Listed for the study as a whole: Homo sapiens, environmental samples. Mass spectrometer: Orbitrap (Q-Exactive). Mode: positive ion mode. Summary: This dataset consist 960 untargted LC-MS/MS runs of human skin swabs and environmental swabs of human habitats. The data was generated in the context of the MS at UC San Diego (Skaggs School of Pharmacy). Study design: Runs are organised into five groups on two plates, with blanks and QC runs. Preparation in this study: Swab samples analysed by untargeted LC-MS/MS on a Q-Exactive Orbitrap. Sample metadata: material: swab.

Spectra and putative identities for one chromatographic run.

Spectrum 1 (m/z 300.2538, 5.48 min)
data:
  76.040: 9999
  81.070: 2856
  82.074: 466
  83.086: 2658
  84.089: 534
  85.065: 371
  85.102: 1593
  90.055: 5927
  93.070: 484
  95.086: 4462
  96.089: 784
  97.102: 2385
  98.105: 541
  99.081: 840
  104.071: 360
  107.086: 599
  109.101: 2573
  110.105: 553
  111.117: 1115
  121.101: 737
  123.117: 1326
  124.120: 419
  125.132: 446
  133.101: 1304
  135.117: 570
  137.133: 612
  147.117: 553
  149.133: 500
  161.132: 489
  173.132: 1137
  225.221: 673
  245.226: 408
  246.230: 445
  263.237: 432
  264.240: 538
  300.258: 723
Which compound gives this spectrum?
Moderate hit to Gly-C15:0, CCCCCCCCCCCCCCC(=O)NCC(=O)O; C17H33NO3 as [M+H]+. The formula is firmer than the structure. Branching and double-bond position are not determined by this spectrum.
Fragment ions: 76.040: C2H6NO2+; 81.070: C6H9+; 83.086: C6H11+; 85.065: C5H9O+; 85.102: C6H13+; 93.070: C7H9+; 95.086: C7H11+; 97.102: C7H13+; 109.101: C8H13+ (loss of C9H21NO3); 111.117: C8H15+ (loss of C9H19NO3); 123.117: C9H15+ (loss of C8H19NO3); 137.133: C10H17+ (loss of C7H17NO3); 225.221: C15H29O+ (loss of C2H5NO2)

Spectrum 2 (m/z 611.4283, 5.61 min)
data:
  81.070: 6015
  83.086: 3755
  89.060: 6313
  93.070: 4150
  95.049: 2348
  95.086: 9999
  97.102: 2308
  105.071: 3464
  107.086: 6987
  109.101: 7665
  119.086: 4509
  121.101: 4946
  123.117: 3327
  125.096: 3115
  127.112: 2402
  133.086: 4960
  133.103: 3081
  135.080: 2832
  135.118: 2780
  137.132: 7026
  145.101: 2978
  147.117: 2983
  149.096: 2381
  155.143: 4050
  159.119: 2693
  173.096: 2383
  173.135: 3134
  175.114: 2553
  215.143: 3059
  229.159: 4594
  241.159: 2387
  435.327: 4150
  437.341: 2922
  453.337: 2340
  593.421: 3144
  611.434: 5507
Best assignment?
Ion formula C38H59O6+; adduct and structure open.
Fragment ions: 81.070: C6H9+; 83.086: C6H11+; 93.070: C7H9+; 95.049: C6H7O+; 95.086: C7H11+; 97.102: C7H13+; 107.086: C8H11+; 109.101: C8H13+; 119.086: C9H11+; 123.117: C9H15+; 127.112: C8H15O+; 137.132: C10H17+; 145.101: C11H13+; 147.117: C11H15+; 149.096: C10H13O+; 155.143: C10H19O+; 173.096: C12H13O+; 215.143: C15H19O+; 229.159: C16H21O+; 241.159: C17H21O+; 435.327: C30H43O2+ (loss of C8H16O4); 437.341: C30H45O2+ (loss of C8H14O4); 453.337: C30H45O3+ (loss of C8H14O3); 593.421: C38H57O5+ (loss of H2O); 611.434: C38H59O6+ precursor

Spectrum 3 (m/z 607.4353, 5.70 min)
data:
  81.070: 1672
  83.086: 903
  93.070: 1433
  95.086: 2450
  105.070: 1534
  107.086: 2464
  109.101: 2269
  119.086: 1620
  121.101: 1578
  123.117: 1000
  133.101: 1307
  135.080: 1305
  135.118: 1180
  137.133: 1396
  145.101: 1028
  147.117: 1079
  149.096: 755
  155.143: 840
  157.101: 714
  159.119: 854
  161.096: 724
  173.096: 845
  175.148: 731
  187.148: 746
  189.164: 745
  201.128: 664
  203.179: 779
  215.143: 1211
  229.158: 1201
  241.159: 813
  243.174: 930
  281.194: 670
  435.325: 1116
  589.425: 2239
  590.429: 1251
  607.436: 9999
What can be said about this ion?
Tentative composition C39H59O5+. This ion alone may not settle the call.
Fragment ions: 81.070: C6H9+; 83.086: C6H11+; 93.070: C7H9+; 95.086: C7H11+; 105.070: C8H9+; 107.086: C8H11+; 109.101: C8H13+; 119.086: C9H11+; 123.117: C9H15+; 133.101: C10H13+; 137.133: C10H17+; 145.101: C11H13+; 147.117: C11H15+; 149.096: C10H13O+; 155.143: C10H19O+; 157.101: C12H13+; 161.096: C11H13O+; 173.096: C12H13O+; 175.148: C13H19+; 187.148: C14H19+; 189.164: C14H21+; 201.128: C14H17O+; 203.179: C15H23+; 215.143: C15H19O+; 229.158: C16H21O+; 241.159: C17H21O+; 243.174: C17H23O+; 435.325: C30H43O2+ (loss of C9H16O3); 589.425: C39H57O4+ (loss of H2O); 607.436: C39H59O5+ precursor

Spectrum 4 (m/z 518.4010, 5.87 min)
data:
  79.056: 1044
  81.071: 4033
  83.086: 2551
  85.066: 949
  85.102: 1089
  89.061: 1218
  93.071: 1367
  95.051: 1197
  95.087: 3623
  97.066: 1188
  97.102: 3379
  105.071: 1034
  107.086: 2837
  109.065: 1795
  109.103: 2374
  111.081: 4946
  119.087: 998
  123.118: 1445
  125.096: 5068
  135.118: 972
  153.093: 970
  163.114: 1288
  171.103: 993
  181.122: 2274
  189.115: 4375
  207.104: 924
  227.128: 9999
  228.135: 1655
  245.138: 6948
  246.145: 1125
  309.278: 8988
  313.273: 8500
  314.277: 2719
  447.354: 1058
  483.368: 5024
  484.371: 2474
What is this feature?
Ion formula C28H56NO7+; adduct and structure open.
Fragment ions: 81.071: C6H9+; 83.086: C6H11+; 97.102: C7H13+; 107.086: C8H11+; 109.065: C7H9O+; 111.081: C7H11O+; 181.122: C11H17O2+; 189.115: C12H15NO+•; 227.128: C12H19O4+; 245.138: C12H21O5+; 309.278: C20H37O2+; 313.273: C19H37O3+; 483.368: C28H51O6+ (loss of H2O + NH3)
